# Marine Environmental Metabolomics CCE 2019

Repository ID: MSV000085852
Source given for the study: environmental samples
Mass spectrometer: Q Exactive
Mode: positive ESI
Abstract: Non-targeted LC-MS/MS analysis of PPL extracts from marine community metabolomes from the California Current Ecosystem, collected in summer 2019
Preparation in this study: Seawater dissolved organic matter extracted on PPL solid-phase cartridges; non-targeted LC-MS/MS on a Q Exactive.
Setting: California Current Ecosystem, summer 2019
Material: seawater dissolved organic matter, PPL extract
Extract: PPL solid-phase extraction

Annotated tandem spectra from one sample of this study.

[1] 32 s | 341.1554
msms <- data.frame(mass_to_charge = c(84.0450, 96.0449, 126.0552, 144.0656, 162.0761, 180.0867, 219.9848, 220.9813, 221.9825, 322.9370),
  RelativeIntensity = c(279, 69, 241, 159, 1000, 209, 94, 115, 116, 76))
C12H25N2O9+; most likely C12H24N2O9 as [M+H]+. No structure assigned. (p = 0.99).
Peak assignments: 84.0450: C4H6NO+; 96.0449: C5H6NO+; 126.0552: C6H8NO2+; 144.0656: C6H10NO3+; 162.0761: C6H12NO4+; 180.0867: C6H14NO5+

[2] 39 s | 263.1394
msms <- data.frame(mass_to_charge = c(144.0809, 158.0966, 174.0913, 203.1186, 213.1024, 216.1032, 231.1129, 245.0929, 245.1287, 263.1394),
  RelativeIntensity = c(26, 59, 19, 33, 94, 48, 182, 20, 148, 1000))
Composition C14H19N2O3+; not identified further. (p = 1.00).
Peak assignments: 144.0809: C10H10N+; 158.0966: C11H12N+; 174.0913: C11H12NO+ (C3H7NO2 lost); 203.1186: C12H15N2O+ (C2H4O2 lost); 213.1024: C13H13N2O+ (CH6O2 lost); 216.1032: C13H14NO2+ (CH5NO lost); 231.1129: C13H15N2O2+ (CH4O lost); 245.1287: C14H17N2O2+ (H2O lost); 263.1394: C14H19N2O3+ (precursor)

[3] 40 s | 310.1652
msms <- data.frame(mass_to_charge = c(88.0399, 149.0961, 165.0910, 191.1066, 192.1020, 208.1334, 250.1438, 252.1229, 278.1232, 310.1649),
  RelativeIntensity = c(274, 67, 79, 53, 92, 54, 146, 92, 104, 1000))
Composition C16H24NO5+; not identified further. (p = 1.00).
Peak assignments: 88.0399: C3H6NO2+; 149.0961: C10H13O+; 165.0910: C10H13O2+; 191.1066: C12H15O2+; 192.1020: C11H14NO2+; 208.1334: C12H18NO2+; 250.1438: C14H20NO3+ (C2H4O2 lost); 252.1229: C13H18NO4+ (C3H6O lost); 310.1649: C16H24NO5+ (precursor)

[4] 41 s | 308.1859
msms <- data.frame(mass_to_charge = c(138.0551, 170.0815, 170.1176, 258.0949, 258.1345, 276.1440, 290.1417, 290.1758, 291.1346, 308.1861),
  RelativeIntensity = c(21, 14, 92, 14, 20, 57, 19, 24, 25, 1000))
Composition C17H26NO4+; not identified further. (p = 0.98).
Peak assignments: 138.0551: C7H8NO2+; 170.0815: C8H12NO3+; 170.1176: C9H16NO2+; 290.1758: C17H24NO3+ (H2O lost); 308.1861: C17H26NO4+ (precursor)

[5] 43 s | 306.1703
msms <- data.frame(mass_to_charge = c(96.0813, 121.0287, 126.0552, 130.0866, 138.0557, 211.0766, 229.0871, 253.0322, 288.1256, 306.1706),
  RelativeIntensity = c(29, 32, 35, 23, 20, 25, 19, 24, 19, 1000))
Best ion formula, uncertain: C17H24NO4+. (p = 0.87).
Peak assignments: 96.0813: C6H10N+; 121.0287: C7H5O2+; 126.0552: C6H8NO2+; 130.0866: C6H12NO2+; 138.0557: C7H8NO2+; 211.0766: C14H11O2+ (C3H13NO2 lost); 229.0871: C14H13O3+ (C3H11NO lost); 306.1706: C17H24NO4+ (precursor)
